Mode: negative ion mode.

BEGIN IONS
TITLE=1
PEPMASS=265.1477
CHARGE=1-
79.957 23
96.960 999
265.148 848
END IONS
Dodecyl sulfate, CCCCCCCCCCCCOS(=O)(=O)O or a close isomer (C12H26O4S, [M-H]-). Confidence 0.91. RT 8.8 min. Energy setting: 40.
Peak assignments: 96.960 HO4S- (C12H24 lost) | 265.148 precursor
Candidates for C12H26O4S [M-H]-, with the chance of each: Dodecyl sulfate, CCCCCCCCCCCCOS(=O)(=O)O (91%) | other (9%)

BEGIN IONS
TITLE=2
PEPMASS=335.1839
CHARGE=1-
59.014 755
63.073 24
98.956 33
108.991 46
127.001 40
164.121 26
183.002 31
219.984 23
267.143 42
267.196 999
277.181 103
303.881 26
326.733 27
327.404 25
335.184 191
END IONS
No annotation. RT 8.8 min. Energy setting: 40.

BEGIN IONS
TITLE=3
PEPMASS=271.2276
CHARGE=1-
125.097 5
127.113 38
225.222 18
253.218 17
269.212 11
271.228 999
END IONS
Composition C16H31O3-; not identified further. Confidence 1.00. RT 8.8 min. Energy setting: 40.
Peak assignments: 125.097 C8H13O- (C8H18O2 lost) | 127.113 C8H15O- (C8H16O2 lost) | 225.222 C15H29O- (CH2O2 lost) | 253.218 C16H29O2- (H2O lost) | 271.228 precursor

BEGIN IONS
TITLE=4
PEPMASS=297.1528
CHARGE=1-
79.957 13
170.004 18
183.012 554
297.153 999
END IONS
Composition C16H25O3S-; not identified further. Confidence 1.00. RT 8.9 min. Energy setting: 40.
Peak assignments: 183.012 C8H7O3S- (C8H18 lost) | 297.153 precursor

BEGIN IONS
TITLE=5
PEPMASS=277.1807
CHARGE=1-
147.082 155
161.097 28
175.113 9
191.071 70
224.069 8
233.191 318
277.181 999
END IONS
C17H25O3-; most likely C17H26O3 as [M-H]-. No structure assigned. Class: Benzene and substituted derivatives. Confidence 1.00. RT 8.9 min. Energy setting: 40.
Peak assignments: 147.082 C10H11O- (C7H14O2 lost) | 161.097 C11H13O- (C6H12O2 lost) | 191.071 C11H11O3- (C6H14 lost) | 233.191 C16H25O- (CO2 lost) | 277.181 precursor

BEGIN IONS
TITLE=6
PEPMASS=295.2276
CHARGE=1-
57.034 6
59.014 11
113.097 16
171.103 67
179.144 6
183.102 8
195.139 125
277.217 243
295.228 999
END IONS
Composition C18H31O3-; not identified further. Confidence 1.00. RT 8.9 min. Energy setting: 40.
Peak assignments: 59.014 C2H3O2- | 113.097 C7H13O- (C11H18O2 lost) | 171.103 C9H15O3- (C9H16 lost) | 195.139 C12H19O2- (C6H12O lost) | 277.217 C18H29O2- (H2O lost) | 295.228 precursor

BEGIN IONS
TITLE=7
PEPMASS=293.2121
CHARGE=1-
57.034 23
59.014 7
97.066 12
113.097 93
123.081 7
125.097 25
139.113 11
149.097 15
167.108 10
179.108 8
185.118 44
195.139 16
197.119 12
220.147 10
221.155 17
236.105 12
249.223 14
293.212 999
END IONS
[M-H]- of C18H30O3. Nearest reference: FA 18:3;O; the fit is partial. The places of the oxygens and of any double bond are not determined. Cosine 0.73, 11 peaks. RT 8.9 min. Energy setting: 40.
Peak assignments: 113.097 C7H13O- (C11H16O2 lost) | 139.113 C9H15O- (C9H14O2 lost) | 149.097 C10H13O- (C8H16O2 lost) | 167.108 C10H15O2- (C8H14O lost) | 179.108 C11H15O2- (C7H14O lost) | 195.139 C12H19O2- (C6H10O lost) | 220.147 C14H20O2-• | 221.155 C14H21O2- (C4H8O lost) | 249.223 C17H29O- (CO2 lost) | 293.212 precursor

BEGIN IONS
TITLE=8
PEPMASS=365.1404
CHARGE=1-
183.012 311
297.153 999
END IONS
C17H26NaO5S-; most likely C16H26O3S as [M-H+HCOONa]-. No structure assigned. Another ion of the same compound would help confirm this. Confidence 0.93. RT 8.9 min. Energy setting: 40.
Peak assignments: 183.012 C8H7O3S- (C9H19NaO2 lost) | 297.153 C16H25O3S- (CHNaO2 lost)

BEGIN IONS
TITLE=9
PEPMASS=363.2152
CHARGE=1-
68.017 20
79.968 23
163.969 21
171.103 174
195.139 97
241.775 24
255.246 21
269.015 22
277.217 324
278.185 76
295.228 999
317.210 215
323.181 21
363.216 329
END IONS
Composition C19H32NaO5-; not identified further. Another ion of the same compound would help confirm this. Confidence 0.98. RT 8.9 min. Energy setting: 40.
Peak assignments: 171.103 C9H15O3- (C10H17NaO2 lost) | 195.139 C12H19O2- (C7H13NaO3 lost) | 277.217 C18H29O2- (CH3NaO3 lost) | 295.228 C18H31O3- (CHNaO2 lost) | 317.210 C18H30NaO3- (CH2O2 lost) | 363.216 precursor

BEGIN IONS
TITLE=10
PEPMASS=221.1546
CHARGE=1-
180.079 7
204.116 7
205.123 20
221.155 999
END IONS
Composition C14H21O2-; not identified further. May be an in-source fragment. Confidence 1.00. RT 8.9 min. Energy setting: 40.
Peak assignments: 205.123 C13H17O2- (CH4 lost) | 221.155 precursor

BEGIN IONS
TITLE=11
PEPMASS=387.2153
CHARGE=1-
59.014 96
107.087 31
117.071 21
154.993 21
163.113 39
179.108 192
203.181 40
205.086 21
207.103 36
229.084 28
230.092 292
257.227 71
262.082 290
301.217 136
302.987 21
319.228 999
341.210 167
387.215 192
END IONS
Composition C21H32NaO5-; not identified further. Class: Fatty Acyls. Another ion of the same compound would help confirm this. Confidence 0.98. RT 9.0 min. Energy setting: 40.
Peak assignments: 59.014 C2H3O2- | 179.108 C11H15O2- | 230.092 C12H15NaO3-• | 257.227 C19H29- (C2H3NaO5 lost) | 262.082 C12H15NaO5-• | 301.217 C20H29O2- (CH3NaO3 lost) | 319.228 C20H31O3- (CHNaO2 lost) | 341.210 C20H30NaO3- (CH2O2 lost) | 387.215 precursor

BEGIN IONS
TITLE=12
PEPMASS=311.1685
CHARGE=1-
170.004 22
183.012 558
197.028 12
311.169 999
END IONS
Composition C17H27O3S-; not identified further. Confidence 1.00. RT 9.1 min. Energy setting: 40.
Peak assignments: 183.012 C8H7O3S- (C9H20 lost) | 311.169 precursor

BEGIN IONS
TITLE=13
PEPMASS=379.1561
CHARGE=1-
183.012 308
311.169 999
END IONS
C18H28NaO5S-; most likely C17H28O3S as [M-H+HCOONa]-. No structure assigned. Another ion of the same compound would help confirm this. Confidence 0.93. RT 9.1 min. Energy setting: 40.
Peak assignments: 183.012 C8H7O3S- (C10H21NaO2 lost) | 311.169 C17H27O3S- (CHNaO2 lost)

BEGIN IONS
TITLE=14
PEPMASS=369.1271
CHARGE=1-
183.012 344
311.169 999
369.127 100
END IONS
Unknown. RT 9.2 min. Energy setting: 40.

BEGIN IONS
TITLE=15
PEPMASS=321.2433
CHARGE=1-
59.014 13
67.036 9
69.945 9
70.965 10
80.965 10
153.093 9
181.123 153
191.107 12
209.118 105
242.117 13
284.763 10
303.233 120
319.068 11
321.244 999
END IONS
Level 3: C20H34O3 | [M-H]- | FA 20:3;O or isomer. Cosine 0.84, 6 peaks. RT 9.2 min. Energy setting: 40.
Peak assignments: 59.014 C2H3O2- | 181.123 C11H17O2- (C9H16O lost) | 191.107 C12H15O2- (C8H18O lost) | 209.118 C12H17O3- (C8H16 lost) | 303.233 C20H31O2- (H2O lost) | 321.244 precursor

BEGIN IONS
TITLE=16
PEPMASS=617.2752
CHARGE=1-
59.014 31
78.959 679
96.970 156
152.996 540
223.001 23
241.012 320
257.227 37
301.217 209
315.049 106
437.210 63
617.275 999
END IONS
LPI 20:5, C29H47O12P, [M-H]-; lysophosphatidylinositol by its class-specific fragments. Double-bond position and branching are not determined. RT 9.2 min. Energy setting: 40.
Peak assignments: 59.014 C2H3O2- | 78.959 O3P- | 96.970 H2O4P- | 152.996 C3H6O5P- | 241.012 C6H10O8P- | 257.227 C19H29- | 301.217 C20H29O2- | 315.049 C9H16O10P- | 437.210 C23H34O6P- (C6H12O6 lost) | 617.275 precursor

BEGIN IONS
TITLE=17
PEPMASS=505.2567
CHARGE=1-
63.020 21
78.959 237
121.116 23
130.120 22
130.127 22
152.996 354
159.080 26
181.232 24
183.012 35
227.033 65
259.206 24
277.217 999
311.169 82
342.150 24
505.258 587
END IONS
Fragments are those of a lysophosphatidylglycerol. Mass fits LPG 18:3, C24H43O9P, as [M-H]-. RT 9.3 min. Energy setting: 40.
Peak assignments: 78.959 O3P- | 152.996 C3H6O5P- | 227.033 C6H12O7P- | 277.217 C18H29O2- | 505.258 precursor

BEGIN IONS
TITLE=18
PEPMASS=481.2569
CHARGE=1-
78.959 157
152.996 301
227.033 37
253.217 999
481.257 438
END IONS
Lipid: LPG 16:1 (C22H43O9P, [M-H]-). Double-bond position and branching are not determined. RT 9.3 min. Energy setting: 40.
Peak assignments: 78.959 O3P- | 152.996 C3H6O5P- | 253.217 C16H29O2- | 481.257 precursor

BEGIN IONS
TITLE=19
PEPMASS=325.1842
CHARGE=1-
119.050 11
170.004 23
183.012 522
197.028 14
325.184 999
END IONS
Composition C18H29O3S-; not identified further. Confidence 1.00. RT 9.4 min. Energy setting: 40.
Peak assignments: 183.012 C8H7O3S- (C10H22 lost) | 325.184 precursor

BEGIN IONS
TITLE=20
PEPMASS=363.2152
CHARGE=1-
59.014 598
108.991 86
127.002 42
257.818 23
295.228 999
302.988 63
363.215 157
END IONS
Composition C19H32NaO5-; not identified further. Another ion of the same compound would help confirm this. Confidence 0.96. RT 9.4 min. Energy setting: 40.
Peak assignments: 59.014 C2H3O2- | 108.991 C3H2NaO3- | 127.002 C3H4NaO4- | 295.228 C18H31O3- (CHNaO2 lost) | 363.215 precursor

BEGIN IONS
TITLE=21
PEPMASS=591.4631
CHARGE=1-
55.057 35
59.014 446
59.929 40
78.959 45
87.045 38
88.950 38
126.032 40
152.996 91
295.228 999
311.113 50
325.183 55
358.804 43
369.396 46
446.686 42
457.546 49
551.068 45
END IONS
Composition C36H63O6-; not identified further. Another ion of the same compound would help confirm this. Confidence 0.98. RT 9.4 min. Energy setting: 40.
Peak assignments: 59.014 C2H3O2- | 295.228 C18H31O3- | 325.183 C21H25O3-

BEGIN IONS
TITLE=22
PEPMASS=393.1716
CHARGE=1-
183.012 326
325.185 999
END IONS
C19H30NaO5S-; most likely C18H30O3S as [M-H+HCOONa]-. No structure assigned. Another ion of the same compound would help confirm this. Confidence 0.93. RT 9.4 min. Energy setting: 40.
Peak assignments: 183.012 C8H7O3S- | 325.185 C18H29O3S- (CHNaO2 lost)

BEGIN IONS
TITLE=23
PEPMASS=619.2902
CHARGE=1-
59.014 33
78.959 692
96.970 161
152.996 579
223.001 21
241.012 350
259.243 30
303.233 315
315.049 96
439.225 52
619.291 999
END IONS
Lipid: LPI 20:4 (C29H49O12P, [M-H]-). The chain is known only by its carbons and double bonds. RT 9.4 min. Energy setting: 40.
Peak assignments: 59.014 C2H3O2- | 78.959 O3P- | 96.970 H2O4P- | 152.996 C3H6O5P- | 241.012 C6H10O8P- | 259.243 C19H31- | 303.233 C20H31O2- | 315.049 C9H16O10P- | 439.225 C23H36O6P- (C6H12O6 lost) | 619.291 precursor

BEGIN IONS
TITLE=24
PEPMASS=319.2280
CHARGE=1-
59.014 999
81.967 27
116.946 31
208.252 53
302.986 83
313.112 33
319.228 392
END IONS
C20H31O3-; most likely C20H32O3 as [M-H]-. No structure assigned. Confidence 0.95. RT 9.4 min. Energy setting: 40.
Peak assignments: 59.014 C2H3O2- | 319.228 precursor

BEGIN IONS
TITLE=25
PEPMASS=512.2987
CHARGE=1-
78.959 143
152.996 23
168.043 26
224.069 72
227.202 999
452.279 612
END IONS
Fragments are those of a lysophosphatidylcholine. Mass fits LPC 14:0, C22H46NO7P, as [M+HCOO]-. Branching and the place of the chain on the backbone are not determined. RT 9.4 min. Energy setting: 40.
Peak assignments: 78.959 O3P- | 224.069 C7H15NO5P- | 227.202 C14H27O2- | 452.279 C21H43NO7P- (C2H4O2 lost)

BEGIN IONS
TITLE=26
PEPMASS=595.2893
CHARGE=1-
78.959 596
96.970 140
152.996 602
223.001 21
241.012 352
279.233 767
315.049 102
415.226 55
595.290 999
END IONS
LPI 18:2, C27H49O12P, [M-H]-; lysophosphatidylinositol by its class-specific fragments. RT 9.5 min. Energy setting: 40.
Peak assignments: 78.959 O3P- | 96.970 H2O4P- | 152.996 C3H6O5P- | 241.012 C6H10O8P- | 279.233 C18H31O2- | 315.049 C9H16O10P- | 415.226 C21H36O6P- (C6H12O6 lost) | 595.290 precursor

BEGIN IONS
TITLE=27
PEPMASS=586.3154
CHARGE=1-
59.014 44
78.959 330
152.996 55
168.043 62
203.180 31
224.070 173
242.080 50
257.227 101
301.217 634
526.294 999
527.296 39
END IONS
Fragments are those of a lysophosphatidylcholine. Mass fits LPC 20:5, C28H48NO7P, as [M+HCOO]-. RT 9.5 min. Energy setting: 40.
Peak assignments: 59.014 C2H3O2- | 78.959 O3P- | 152.996 C3H6O5P- | 168.043 C4H11NO4P- | 224.070 C7H15NO5P- | 242.080 C7H17NO6P- | 257.227 C19H29- | 301.217 C20H29O2- | 526.294 C27H45NO7P- (C2H4O2 lost)

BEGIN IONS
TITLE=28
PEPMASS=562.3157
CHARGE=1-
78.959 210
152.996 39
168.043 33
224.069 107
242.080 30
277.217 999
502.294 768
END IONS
LPC 18:3, C26H48NO7P, [M+HCOO]-; lysophosphatidylcholine by its class-specific fragments. RT 9.5 min. Energy setting: 40.
Peak assignments: 78.959 O3P- | 224.069 C7H15NO5P- | 277.217 C18H29O2- | 502.294 C25H45NO7P- (C2H4O2 lost)

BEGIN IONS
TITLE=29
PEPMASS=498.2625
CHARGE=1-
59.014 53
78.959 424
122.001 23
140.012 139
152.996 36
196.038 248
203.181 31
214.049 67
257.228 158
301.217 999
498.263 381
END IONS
LPE 20:5, C25H42NO7P, [M-H]-; lysophosphatidylethanolamine by its class-specific fragments. RT 9.5 min. Energy setting: 40.
Peak assignments: 59.014 C2H3O2- | 78.959 O3P- | 140.012 C2H7NO4P- | 196.038 C5H11NO5P- | 214.049 C5H13NO6P- | 257.228 C19H29- | 301.217 C20H29O2- (C5H12NO5P lost) | 498.263 precursor

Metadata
Organism or sample type: Mus musculus
Acquired on: Thermo Q Exactive HF hybrid Orbitrap
Method: negative mode, BEH C18
Time: 2 days
Genotype: wild type
Treatment: room temperature control 23 C
Material: brown adipose tissue
Dataset: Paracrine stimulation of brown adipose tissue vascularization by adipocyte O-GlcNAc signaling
